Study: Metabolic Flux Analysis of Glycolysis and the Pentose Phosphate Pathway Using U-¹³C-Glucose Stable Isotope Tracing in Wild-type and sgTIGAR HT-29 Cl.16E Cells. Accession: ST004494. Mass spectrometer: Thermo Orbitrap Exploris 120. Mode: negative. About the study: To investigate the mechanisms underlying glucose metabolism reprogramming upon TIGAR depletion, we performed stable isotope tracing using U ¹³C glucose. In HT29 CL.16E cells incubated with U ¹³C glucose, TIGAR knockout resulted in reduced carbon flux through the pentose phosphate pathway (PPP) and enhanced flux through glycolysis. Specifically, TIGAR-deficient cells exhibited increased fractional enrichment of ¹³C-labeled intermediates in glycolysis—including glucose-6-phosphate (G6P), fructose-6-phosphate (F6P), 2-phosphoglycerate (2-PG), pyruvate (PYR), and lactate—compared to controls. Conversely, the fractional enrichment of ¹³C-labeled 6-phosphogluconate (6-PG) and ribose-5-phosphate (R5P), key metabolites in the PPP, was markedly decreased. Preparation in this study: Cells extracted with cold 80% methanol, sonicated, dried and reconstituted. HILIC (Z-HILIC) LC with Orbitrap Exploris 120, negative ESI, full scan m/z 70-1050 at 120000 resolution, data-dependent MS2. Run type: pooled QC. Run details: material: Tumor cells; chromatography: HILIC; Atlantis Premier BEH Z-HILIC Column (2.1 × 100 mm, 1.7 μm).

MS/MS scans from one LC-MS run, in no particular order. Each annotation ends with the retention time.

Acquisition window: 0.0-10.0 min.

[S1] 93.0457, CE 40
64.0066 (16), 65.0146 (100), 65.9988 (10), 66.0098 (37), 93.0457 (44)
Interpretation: Ion formula C5H5N2-; adduct and structure open. Possibly formed in the source. RT = 4.8 min.
Peak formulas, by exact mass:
- 64.0066 C3N2-•
- 65.0146 C3HN2- (C2H4 lost)
- 93.0457 C5H5N2- precursor

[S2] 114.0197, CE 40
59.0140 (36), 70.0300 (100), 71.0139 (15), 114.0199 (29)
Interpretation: Likely formula C4H5NO3 ([M-H]-, ion C4H4NO3-). RT = 4.7 min.
Chance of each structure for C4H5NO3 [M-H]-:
- Maleamic acid, NC(=O)C=CC(=O)O (41%)
- 4-hydroxyiminobut-2-enoic acid, O=C(O)C=CC=NO (6%)
- 4-oxoazetidine-2-carboxylic acid, O=C1CC(C(=O)O)N1 (6%)
- 3-aminooxolane-2,5-dione, NC1CC(=O)OC1=O (3%)
- none of these (44%)
Peak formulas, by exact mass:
- 59.0140 C2H3O2- (C2HNO lost)
- 70.0300 C3H4NO- (CO2 lost)
- 71.0139 C3H3O2- (HNCO lost)
- 114.0199 C4H4NO3- precursor

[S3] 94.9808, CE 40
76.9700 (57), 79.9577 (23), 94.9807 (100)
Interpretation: Likely formula CH4O3S ([M-H]-, ion CH3O3S-). RT = 6.0 min.
Chance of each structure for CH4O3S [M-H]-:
- Methanesulfonic acid, CS(=O)(=O)O (45%)
- O=[SH](O)=CO (3%)
- none of these (52%)
Peak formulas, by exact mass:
- 76.9700 CHO2S- (H2O lost)
- 94.9807 CH3O3S- precursor

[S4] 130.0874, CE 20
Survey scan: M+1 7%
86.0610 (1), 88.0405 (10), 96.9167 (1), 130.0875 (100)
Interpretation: Likely formula C6H13NO2 ([M-H]-, ion C6H12NO2-). RT = 5.6 min.
Peak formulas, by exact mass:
- 86.0610 C4H8NO- (C2H4O lost)
- 88.0405 C3H6NO2- (C3H6 lost)
- 130.0875 C6H12NO2- precursor

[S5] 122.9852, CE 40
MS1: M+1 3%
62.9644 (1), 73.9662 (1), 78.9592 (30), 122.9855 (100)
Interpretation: Likely formula C2H5O4P ([M-H]-, ion C2H4O4P-). RT = 6.0 min.
Chance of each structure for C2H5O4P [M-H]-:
- 1-hydroxyethenylphosphonic acid, C=C(O)P(=O)(O)O (18%)
- phosphonoacetaldehyde, O=CCP(=O)(O)O (18%)
- oxiran-2-ylphosphonic acid, O=P(O)(O)C1CO1 (10%)
- none of these (54%)
Peak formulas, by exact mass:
- 78.9592 O3P- (C2H4O lost)
- 122.9855 C2H4O4P- precursor

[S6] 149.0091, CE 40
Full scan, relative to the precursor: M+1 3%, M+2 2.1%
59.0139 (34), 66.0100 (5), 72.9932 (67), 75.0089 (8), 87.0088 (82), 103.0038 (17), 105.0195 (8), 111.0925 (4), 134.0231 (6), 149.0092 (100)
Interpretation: Neutral formula C4H6O6 ([M-H]-); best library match Tartaric acid, SMILES O=C(O)C(O)C(O)C(=O)O. Compound class: Organooxygen compounds. RT = 5.9 min.
Peak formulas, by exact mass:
- 59.0139 C2H3O2- acetate or sugar cross-ring ion
- 72.9932 C2HO3- (C2H4O3 lost)
- 75.0089 C2H3O3- (C2H2O3 lost)
- 87.0088 C3H3O3- (CH2O3 lost)
- 103.0038 C3H3O4- (CH2O2 lost)
- 105.0195 C3H5O4- (CO2 lost)
- 149.0092 C4H5O6- precursor

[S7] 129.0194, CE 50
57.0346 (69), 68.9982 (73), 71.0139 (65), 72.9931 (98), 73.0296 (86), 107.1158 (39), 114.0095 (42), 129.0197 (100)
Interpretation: Ion formula C5H5O4-; adduct and structure open. RT = 4.8 min.
Peak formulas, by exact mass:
- 57.0346 C3H5O- (C2O3 lost)
- 68.9982 C3HO2- (C2H4O2 lost)
- 71.0139 C3H3O2- (C2H2O2 lost)
- 72.9931 C2HO3- (C3H4O lost)
- 73.0296 C3H5O2- (C2O2 lost)
- 129.0197 C5H5O4- precursor

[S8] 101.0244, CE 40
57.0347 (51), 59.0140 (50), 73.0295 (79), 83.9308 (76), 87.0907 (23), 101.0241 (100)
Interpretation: Ion formula C4H5O3-; adduct and structure open. RT = 5.4 min.
Peak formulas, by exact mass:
- 57.0347 C3H5O- (CO2 lost)
- 59.0140 C2H3O2- (C2H2O lost)
- 73.0295 C3H5O2- (CO lost)
- 101.0241 C4H5O3- precursor

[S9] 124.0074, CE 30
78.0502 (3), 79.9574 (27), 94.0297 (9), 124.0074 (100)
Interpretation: Likely formula C2H7NO3S ([M-H]-, ion C2H6NO3S-). RT = 5.7 min.
Chance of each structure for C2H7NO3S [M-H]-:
- Taurine, NCCS(=O)(=O)O (49%)
- dimethylsulfamic acid, CN(C)S(=O)(=O)O (4%)
- N-hydroxyethanesulfonimidic acid, CCS(=O)(O)=NO (4%)
- none of these (43%)

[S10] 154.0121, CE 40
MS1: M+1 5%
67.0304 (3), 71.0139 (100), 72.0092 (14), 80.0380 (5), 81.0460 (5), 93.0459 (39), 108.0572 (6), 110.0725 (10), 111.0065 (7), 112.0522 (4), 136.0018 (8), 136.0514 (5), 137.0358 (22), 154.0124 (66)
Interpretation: Likely formula C4H7NO4 ([M+Na-2H]-, ion C4H5NNaO4-). Likely class: Carboxylic acids and derivatives. Another ion of the same compound would help confirm this. RT = 5.4 min.
Peak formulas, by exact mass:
- 71.0139 C3H3O2- (CH2NNaO2 lost)
- 72.0092 C2H2NO2- (C2H3NaO2 lost)
- 111.0065 C3H4NaO3- (HNCO lost)
- 136.0018 C4H3NNaO3- (H2O lost)
- 154.0124 C4H5NNaO4- precursor

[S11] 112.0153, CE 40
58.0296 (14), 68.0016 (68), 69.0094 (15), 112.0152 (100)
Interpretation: Likely formula C3H3N3O2 ([M-H]-, ion C3H2N3O2-). RT = 5.0 min.
Peak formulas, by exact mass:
- 68.0016 C2N2O-•
- 69.0094 C2HN2O- (HNCO lost)
- 112.0152 C3H2N3O2- precursor

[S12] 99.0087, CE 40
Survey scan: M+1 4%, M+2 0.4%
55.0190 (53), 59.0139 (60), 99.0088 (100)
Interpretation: Likely formula C4H4O3 ([M-H]-, ion C4H3O3-). RT = 5.6 min.
Chance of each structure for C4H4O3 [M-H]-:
- Succinic anhydride, O=C1CCC(=O)O1 (34%)
- 2-hydroxybuta-2,3-dienoic acid, C=C=C(O)C(=O)O (6%)
- 4-oxobut-3-enoic acid, O=C=CCC(=O)O (4%)
- 3-methyloxirene-2-carboxylic acid, CC1=C(C(=O)O)O1 (4%)
- none of these (52%)
Peak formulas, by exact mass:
- 55.0190 C3H3O- (CO2 lost)
- 99.0088 C4H3O3- precursor

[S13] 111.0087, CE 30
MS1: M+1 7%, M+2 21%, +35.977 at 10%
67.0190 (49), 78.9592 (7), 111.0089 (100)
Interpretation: Likely formula C5H4O3 ([M-H]-, ion C5H3O3-). RT = 5.3 min.
Chance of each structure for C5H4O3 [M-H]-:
- 3-Furoic acid, O=C(O)c1ccoc1 (37%)
- 2-Furoic acid, O=C(O)c1ccco1 (8%)
- 5-oxo-2H-furan-3-carbaldehyde, O=CC1=CC(=O)OC1 (4%)
- Itaconic anhydride, C=C1CC(=O)OC1=O (3%)
- none of these (48%)
Peak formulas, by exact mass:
- 67.0190 C4H3O- (CO2 lost)
- 111.0089 C5H3O3- precursor

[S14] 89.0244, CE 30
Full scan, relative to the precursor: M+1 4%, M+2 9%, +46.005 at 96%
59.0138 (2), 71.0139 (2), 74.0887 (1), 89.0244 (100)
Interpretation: Likely formula C3H6O3 ([M-H]-, ion C3H5O3-). RT = 4.7 min.
Chance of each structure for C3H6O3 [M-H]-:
- Glyceraldehyde, O=CC(O)CO (37%)
- 2-(hydroxymethyl)oxiran-2-ol, OCC1(O)CO1 (14%)
- 3-(hydroxymethyl)oxiran-2-ol, OCC1OC1O (11%)
- none of these (38%)
Peak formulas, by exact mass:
- 59.0138 C2H3O2- (CH2O lost)
- 71.0139 C3H3O2- (H2O lost)
- 89.0244 C3H5O3- precursor

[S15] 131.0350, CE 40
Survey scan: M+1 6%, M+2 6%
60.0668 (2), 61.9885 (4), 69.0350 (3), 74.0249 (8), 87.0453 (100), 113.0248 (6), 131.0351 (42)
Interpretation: Ion formula C5H7O4-; adduct and structure open. RT = 5.0 min.
Peak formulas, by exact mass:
- 87.0453 C4H7O2- (CO2 lost)
- 113.0248 C5H5O3- (H2O lost)
- 131.0351 C5H7O4- precursor

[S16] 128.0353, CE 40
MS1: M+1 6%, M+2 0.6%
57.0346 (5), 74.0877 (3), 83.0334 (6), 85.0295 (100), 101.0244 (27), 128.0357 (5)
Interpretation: Ion formula C5H6NO3-; adduct and structure open. RT = 5.4 min.
Peak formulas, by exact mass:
- 57.0346 C3H5O- (C2HNO2 lost)
- 85.0295 C4H5O2- (HNCO lost)
- 101.0244 C4H5O3- (HCN lost)
- 128.0357 C5H6NO3- precursor

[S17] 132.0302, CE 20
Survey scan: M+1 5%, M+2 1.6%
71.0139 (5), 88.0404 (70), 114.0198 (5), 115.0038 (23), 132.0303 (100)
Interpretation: Ion formula C4H6NO4-; adduct and structure open. Likely class: Carboxylic acids and derivatives. RT = 5.5 min.
Peak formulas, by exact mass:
- 71.0139 C3H3O2- (CH3NO2 lost)
- 88.0404 C3H6NO2- (CO2 lost)
- 114.0198 C4H4NO3- (H2O lost)
- 115.0038 C4H3O4- (NH3 lost)
- 132.0303 C4H6NO4- precursor

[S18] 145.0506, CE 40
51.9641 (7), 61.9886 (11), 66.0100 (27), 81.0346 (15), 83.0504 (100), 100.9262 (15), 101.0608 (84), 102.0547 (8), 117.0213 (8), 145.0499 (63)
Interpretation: Ion formula C6H9O4-; adduct and structure open. Likely class: Fatty Acyls. RT = 5.5 min.
Peak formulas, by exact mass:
- 81.0346 C5H5O- (CH2O2 + H2O lost)
- 83.0504 C5H7O- (CH2O3 lost)
- 101.0608 C5H9O2- (CO2 lost)
- 145.0499 C6H9O4- precursor

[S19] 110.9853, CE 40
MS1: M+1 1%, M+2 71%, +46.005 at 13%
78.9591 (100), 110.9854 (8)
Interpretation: Likely formula CH5O4P ([M-H]-, ion CH4O4P-). RT = 5.3 min.
Chance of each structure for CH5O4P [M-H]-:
- Methyl dihydrogen phosphate, COP(=O)(O)O (48%)
- (Hydroxymethyl)phosphonic acid, O=P(O)(O)CO (16%)
- none of these (36%)
Peak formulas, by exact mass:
- 78.9591 O3P- (CH4O lost)
- 110.9854 CH4O4P- precursor

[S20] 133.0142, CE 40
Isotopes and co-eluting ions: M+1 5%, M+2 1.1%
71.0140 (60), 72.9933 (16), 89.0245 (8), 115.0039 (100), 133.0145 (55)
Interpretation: Level 2: Malic acid | C4H6O5 | [M-H]- | O=C(O)CC(O)C(=O)O. RT = 6.0 min.
Peak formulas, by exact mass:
- 71.0140 C3H3O2- (CH2O3 lost)
- 72.9933 C2HO3- (C2H4O2 lost)
- 89.0245 C3H5O3- (CO2 lost)
- 115.0039 C4H3O4- (H2O lost)
- 133.0145 C4H5O5- precursor

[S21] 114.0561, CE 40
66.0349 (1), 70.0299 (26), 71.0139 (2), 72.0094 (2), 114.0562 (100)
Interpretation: Ion formula C5H8NO2-; adduct and structure open. RT = 4.7 min.
Peak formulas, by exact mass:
- 66.0349 C4H4N- (CH4O2 lost)
- 70.0299 C3H4NO- (C2H4O lost)
- 71.0139 C3H3O2- (C2H5N lost)
- 72.0094 C2H2NO2- (C3H6 lost)
- 114.0562 C5H8NO2- precursor

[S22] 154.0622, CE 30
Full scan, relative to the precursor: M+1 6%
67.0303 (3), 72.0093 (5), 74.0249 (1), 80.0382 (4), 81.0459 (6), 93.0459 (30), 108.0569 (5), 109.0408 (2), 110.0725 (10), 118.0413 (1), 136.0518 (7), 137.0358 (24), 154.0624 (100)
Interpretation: Neutral formula C6H9N3O2 ([M-H]-); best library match histidine, SMILES NC(Cc1cnc[nH]1)C(=O)O. Compound class: Organic acids and derivatives / Carboxylic acids and derivatives. RT = 4.7 min.
Peak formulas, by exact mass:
- 67.0303 C3H3N2- (C3H5NO2 lost)
- 72.0093 C2H2NO2- (C4H6N2 lost)
- 80.0382 C4H4N2-•
- 81.0459 C4H5N2- (C2H3NO2 lost)
- 93.0459 C5H5N2- (CH3NO2 lost)
- 108.0569 C5H6N3- (CH2O2 lost)
- 109.0408 C5H5N2O- (CH3NO lost)
- 110.0725 C5H8N3- (CO2 lost)
- 118.0413 C6H4N3- (2 H2O lost)
- 136.0518 C6H6N3O- (H2O lost)
- 137.0358 C6H5N2O2- (NH3 lost)
- 154.0624 C6H8N3O2- precursor
